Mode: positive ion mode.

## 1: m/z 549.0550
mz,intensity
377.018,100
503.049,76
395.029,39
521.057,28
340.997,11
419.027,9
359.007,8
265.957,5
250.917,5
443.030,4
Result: Unassigned. Retention time: 4.6 min.

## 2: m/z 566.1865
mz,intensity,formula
163.039,100,C9H7O3+
411.092,37,C18H19O11+
127.039,11,C6H7O3+
181.049,9,C9H9O4+
109.029,7,C6H5O2+
307.081,5,C15H15O7+
318.069,5,
317.065,3,
97.029,2,
121.065,2,
Result: C26H32NO13+; most likely C26H28O13 as [M+NH4]+. No structure assigned. Confidence 0.98. Retention time: 5.1 min.

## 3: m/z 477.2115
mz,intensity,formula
345.169,100,C20H25O5+
315.159,24,C19H23O4+
299.163,13,C19H23O3+
297.148,10,C19H21O3+
327.159,10,C20H23O4+
337.392,4,
281.154,4,
259.096,3,
337.354,3,
241.122,2,
Result: Ion formula probably C25H33O9+. Confidence 0.74. Retention time: 5.6 min.

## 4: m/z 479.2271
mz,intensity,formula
241.122,100,C16H17O2+
329.174,74,C20H25O4+
347.185,63,C20H27O5+
179.106,55,C11H15O2+
283.169,51,C19H23O2+
301.180,44,C19H25O3+
273.185,40,C18H25O2+
251.143,38,C18H19O+
231.138,31,C15H19O2+
209.096,30,C15H13O+
Result: Composition C25H35O9+; not identified further. Confidence 0.92. Retention time: 5.6 min.

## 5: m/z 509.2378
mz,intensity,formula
347.185,100,C20H27O5+
329.174,53,C20H25O4+
241.122,52,C16H17O2+
301.179,40,C19H25O3+
283.169,38,C19H23O2+
179.106,29,C11H15O2+
259.132,27,C16H19O3+
251.143,20,C18H19O+
273.184,19,C18H25O2+
209.096,15,C15H13O+
Result: Composition C26H37O10+; not identified further. Confidence 0.98. Retention time: 4.6 min.

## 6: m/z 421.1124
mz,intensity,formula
195.029,100,C9H7O5+
249.039,73,C12H9O6+
301.070,65,C16H13O6+
285.060,39,C12H13O8+
331.081,28,C17H15O7+ loss of C3H6O3
237.039,27,C11H9O6+
313.070,25,C17H13O6+
385.091,23,C20H17O8+ loss of 2 H2O
289.070,20,C15H13O6+
267.049,17,C12H11O7+
Result: C20H21O10+; most likely C20H20O10 as [M+H]+. No structure assigned. Class: Flavonoids. Confidence 0.94. Retention time: 4.3 min.
Structure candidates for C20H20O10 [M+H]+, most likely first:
- O=C1CC(c2ccc(O)c(O)c2)Oc2c1c(O)cc(O)c2C1OCC(O)C(O)C1O (in silico) 10%
- something else 90%

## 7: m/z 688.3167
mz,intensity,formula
347.185,100,C20H27O5+
329.174,39,C20H25O4+
241.121,20,
301.179,16,C19H25O3+
283.168,15,
273.185,11,C18H25O2+
251.143,7,C18H19O+
179.106,6,C11H15O2+
259.132,5,C16H19O3+
107.086,5,C8H11+
Result: C32H50NO15+; most likely C32H46O15 as [M+NH4]+. No structure assigned. Confidence 0.92. Retention time: 4.6 min.

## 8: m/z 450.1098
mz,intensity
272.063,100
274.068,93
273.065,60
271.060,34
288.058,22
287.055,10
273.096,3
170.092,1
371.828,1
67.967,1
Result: Unknown. Retention time: 4.9 min.

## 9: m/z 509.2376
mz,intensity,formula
241.122,100,C16H17O2+
329.174,75,C20H25O4+
347.185,68,C20H27O5+
179.106,63,C11H15O2+
283.169,54,C19H23O2+
301.179,50,C19H25O3+
273.184,43,C18H25O2+
251.143,41,C18H19O+
209.096,35,C15H13O+
259.132,34,C16H19O3+
Result: Composition C26H37O10+; not identified further. Confidence 0.98. Retention time: 5.0 min.

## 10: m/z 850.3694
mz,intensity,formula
347.185,100,C20H27O5+
329.174,39,C20H25O4+
241.122,17,C16H17O2+
283.169,16,C19H23O2+
301.179,16,C19H25O3+
273.184,8,C18H25O2+
509.238,8,C26H37O10+
179.106,7,C11H15O2+
251.143,6,C18H19O+
259.133,4,C16H19O3+
Result: C38H60NO20+; most likely C38H56O20 as [M+NH4]+. No structure assigned. Confidence 0.91. Retention time: 4.4 min.

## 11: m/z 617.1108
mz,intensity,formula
617.110,100,C26H26NaO16+ precursor
369.057,49,C17H14NaO8+
573.120,38,C25H26NaO14+ loss of CO2
271.042,20,C9H12NaO8+
368.050,18,C17H13NaO8+•
531.113,13,C25H23O13+ loss of CH3NaO3
227.052,7,C8H12NaO6+
370.763,3,
514.395,3,
222.895,3,
Result: C26H26NaO16+; most likely C26H26O16 as [M+Na]+. No structure assigned. Class: Flavonoids. Confidence 0.96. Retention time: 5.0 min.
Structure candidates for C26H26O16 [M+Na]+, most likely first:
- COc1cc(-c2oc3cc(O)cc(O)c3c(=O)c2OC2OC(COC(=O)CC(=O)O)C(O)C(O)C2O)cc(OC)c1O (in silico) 14%
- something else 86%

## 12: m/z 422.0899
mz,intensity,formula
315.032,100,C16H11O5S+
153.018,80,C7H5O4+
387.052,79,C19H15O7S+ loss of H2O + NH3
273.021,72,C14H9O4S+
359.057,69,C18H15O6S+ loss of CH5NO2
333.042,65,C16H13O6S+ loss of C3H7NO2
405.063,63,C19H17O8S+ loss of NH3
179.034,49,C9H7O4+
422.090,35,C19H20NO8S+ precursor
245.027,21,C13H9O3S+
Result: Precursor ion composition C19H20NO8S+; no structure assigned. Retention time: 4.6 min.

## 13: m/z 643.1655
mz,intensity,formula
163.039,100,C9H7O3+
123.044,87,C7H7O2+
299.055,81,C16H11O6+
127.039,45,C6H7O3+
311.054,27,C17H11O6+
289.070,23,C15H13O6+
271.060,19,C15H11O5+
283.059,15,C16H11O5+
329.065,11,C17H13O7+
247.059,9,C13H11O5+
Result: C31H31O15+; most likely C31H30O15 as [M+H]+. No structure assigned. Confidence 0.95. Retention time: 4.5 min.

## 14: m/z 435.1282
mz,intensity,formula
263.055,100,C13H11O6+
195.029,71,C9H7O5+
289.070,51,C15H13O6+
245.044,44,C13H9O5+
85.029,37,C4H5O2+
219.028,35,C11H7O5+
69.034,31,C4H5O+
355.081,30,C19H15O7+ loss of C2H8O3
381.097,29,C21H17O7+ loss of 3 H2O
399.107,29,C21H19O8+ loss of 2 H2O
Result: C21H23O10+; most likely C21H22O10 as [M+H]+. No structure assigned. Class: Flavonoids. Confidence 0.97. Retention time: 4.3 min.

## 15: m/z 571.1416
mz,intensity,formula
527.151,100,C25H28NaO11+ loss of CO2
571.142,82,C26H28NaO13+ precursor
485.141,29,C23H26NaO10+ loss of C3H2O3
467.131,4,C23H24NaO9+
389.084,3,
433.072,3,
163.039,2,
347.109,2,
121.065,2,
199.782,1,
Result: C26H28NaO13+; most likely C26H28O13 as [M+Na]+. No structure assigned. Confidence 0.99. Retention time: 5.1 min.

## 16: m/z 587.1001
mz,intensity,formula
587.100,100,C25H24NaO15+ precursor
339.047,37,C16H12NaO7+
543.110,32,C24H24NaO13+ loss of CO2
271.042,21,C9H12NaO8+
338.039,13,C16H11NaO7+•
501.100,12,C22H22NaO12+ loss of C3H2O3
227.052,8,C8H12NaO6+
167.031,2,C6H8NaO4+
387.986,1,
569.088,1,C25H22NaO14+ loss of H2O
Result: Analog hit: Quercetin 3-O-malonylglucoside | O=C(O)CC(=O)OCC1OC(Oc2c(-c3ccc(O)c(O)c3)oc3cc(O)cc(O)c3c2=O)C(O)C(O)C1O | [M+Na]+ | delta +14.0157 | +CH2. Likely C25H24O15, observed as [M+Na]+. Treat the relationship as a lead only. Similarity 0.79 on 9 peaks. Retention time: 5.0 min.

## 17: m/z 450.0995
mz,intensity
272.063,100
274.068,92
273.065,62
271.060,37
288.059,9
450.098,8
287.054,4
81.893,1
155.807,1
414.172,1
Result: Not annotated. Retention time: 4.9 min.

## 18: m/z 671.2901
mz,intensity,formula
347.185,100,C20H27O5+
329.174,34,C20H25O4+
301.179,17,C19H25O3+
241.122,16,C16H17O2+
283.169,16,C19H23O2+
259.133,9,C16H19O3+
179.106,8,C11H15O2+
273.184,7,C18H25O2+
251.143,6,C18H19O+
287.128,5,C17H19O4+
Result: Composition C32H47O15+; not identified further. Class: Prenol lipids. Confidence 0.99. Retention time: 4.6 min.

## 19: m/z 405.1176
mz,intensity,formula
195.029,100,C9H7O5+
249.039,79,C12H9O6+
285.074,50,
237.039,31,C11H9O6+
315.085,25,C17H15O6+ loss of C3H6O3
273.075,25,C15H13O5+
297.075,23,C17H13O5+
369.096,22,C20H17O7+ loss of 2 H2O
165.018,21,C8H5O4+
267.049,19,C12H11O7+
Result: C20H21O9+; most likely C20H20O9 as [M+H]+. No structure assigned. Confidence 0.94. Retention time: 4.7 min.
Structure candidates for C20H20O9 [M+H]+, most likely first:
- O=C1CC(c2ccc(O)cc2)Oc2cc(O)c(C3OCC(O)C(O)C3O)c(O)c21 45%
- O=C1CC(c2ccc(O)cc2)Oc2c1c(O)cc(O)c2C1OCC(O)C(O)C1O (in silico) 8%
- something else 47%

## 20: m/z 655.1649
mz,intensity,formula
287.055,100,C15H11O6+
207.065,49,C11H11O4+
331.081,13,C17H15O7+
175.039,7,C10H7O3+
576.758,5,
477.534,5,
209.118,5,C12H17O3+
309.366,4,
Result: C32H31O15+; most likely C32H30O15 as [M+H]+. No structure assigned. Class: Flavonoids. Confidence 0.96. Retention time: 5.2 min.
Structure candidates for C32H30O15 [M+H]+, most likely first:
- COc1cc(C=CC(=O)OCC2OC(Oc3cc(O)c4c(=O)cc(-c5ccc(O)c(O)c5)oc4c3)C(O)C(O)C2O)cc(OC)c1O (in silico) 14%
- COc1cc(C=CC(=O)OC2C(CO)OC(Oc3cc4c(O)cc(=O)cc-4oc3-c3ccc(O)c(O)c3)C(O)C2O)cc(OC)c1O 5%
- COc1cc(C=CC(=O)OCC2OC(Oc3cc4c(=O)cc(O)cc-4oc3-c3ccc(O)c(O)c3)C(O)C(O)C2O)cc(OC)c1O (in silico) 5%
- COc1cc(C=CC(=O)OCC2OC(Oc3cc4oc(-c5ccc(O)cc5)cc(=O)c4c(O)c3O)C(O)C(O)C2O)cc(OC)c1O (in silico) 3%
- something else 73%

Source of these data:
Organism: Thunbergia battiscombei
Instrument: Orbitrap Fusion
Material: flower
Setting: botanical garden, adult live plants
Data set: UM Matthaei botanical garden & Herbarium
